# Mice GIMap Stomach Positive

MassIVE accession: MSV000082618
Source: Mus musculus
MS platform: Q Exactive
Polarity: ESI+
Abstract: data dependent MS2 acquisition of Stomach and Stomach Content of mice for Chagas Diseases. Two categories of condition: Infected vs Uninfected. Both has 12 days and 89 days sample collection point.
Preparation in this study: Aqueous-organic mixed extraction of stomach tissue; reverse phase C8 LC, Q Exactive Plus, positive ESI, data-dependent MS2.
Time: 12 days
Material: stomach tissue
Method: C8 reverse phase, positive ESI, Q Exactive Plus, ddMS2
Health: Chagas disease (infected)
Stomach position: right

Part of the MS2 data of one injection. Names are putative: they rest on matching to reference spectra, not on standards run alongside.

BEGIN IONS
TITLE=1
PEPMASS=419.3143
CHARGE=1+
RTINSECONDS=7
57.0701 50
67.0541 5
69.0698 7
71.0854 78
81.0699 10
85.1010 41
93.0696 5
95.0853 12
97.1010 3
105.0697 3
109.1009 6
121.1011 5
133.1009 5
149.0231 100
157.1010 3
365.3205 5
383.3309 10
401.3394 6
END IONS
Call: Level 3: C26H42O4 | [M+H]+ | Diisononyl phthalate or isomer | CC(C)CCCCCCOC(=O)c1ccccc1C(=O)OCCCCCCC(C)C.
Assigned peaks: 149.0231 = C8H5O3+ | 85.1010 = C6H13+ | 71.0854 = C5H11+ | 57.0701 = C4H9+

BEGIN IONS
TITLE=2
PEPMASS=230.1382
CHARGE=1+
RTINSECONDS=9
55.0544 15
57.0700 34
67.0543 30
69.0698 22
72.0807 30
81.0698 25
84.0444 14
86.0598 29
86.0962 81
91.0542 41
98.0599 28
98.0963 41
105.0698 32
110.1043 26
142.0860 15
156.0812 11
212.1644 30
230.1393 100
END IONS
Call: The ion is C11H20NO4+. Estimated probability 0.99.
Assigned peaks: 230.1393 = C11H20NO4+ precursor | 142.0860 = C7H12NO2+ | 105.0698 = C8H9+ | 98.0963 = C6H12N+ | 98.0599 = C5H8NO+ | 91.0542 = C7H7+ | 86.0962 = C5H12N+ | 86.0598 = C4H8NO+ | 84.0444 = C4H6NO+ | 81.0698 = C6H9+ | 72.0807 = C4H10N+ | 69.0698 = C5H9+ | 67.0543 = C5H7+ | 57.0700 = C4H9+ | 55.0544 = C4H7+

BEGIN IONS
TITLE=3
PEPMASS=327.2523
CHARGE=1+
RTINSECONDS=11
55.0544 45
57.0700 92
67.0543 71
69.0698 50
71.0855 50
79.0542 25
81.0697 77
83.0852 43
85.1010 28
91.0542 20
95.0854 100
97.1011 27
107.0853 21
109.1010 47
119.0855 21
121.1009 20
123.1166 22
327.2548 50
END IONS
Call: [M+H]+ of C19H34O4. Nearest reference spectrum Avocadyne Acetate, C#CCCCCCCCCCCCC(O)CC(O)COC(C)=O; the fit is partial, so an isomer is as likely. Could also be Neodihydroprotolichesterinic acid.
Assigned peaks: 327.2548 = C19H35O4+ precursor | 123.1166 = C9H15+ | 121.1009 = C9H13+ | 119.0855 = C9H11+ | 109.1010 = C8H13+ | 107.0853 = C8H11+ | 97.1011 = C7H13+ | 95.0854 = C7H11+ | 91.0542 = C7H7+ | 83.0852 = C6H11+ | 81.0697 = C6H9+ | 79.0542 = C6H7+ | 69.0698 = C5H9+ | 67.0543 = C5H7+ | 57.0700 = C4H9+ | 55.0544 = C4H7+
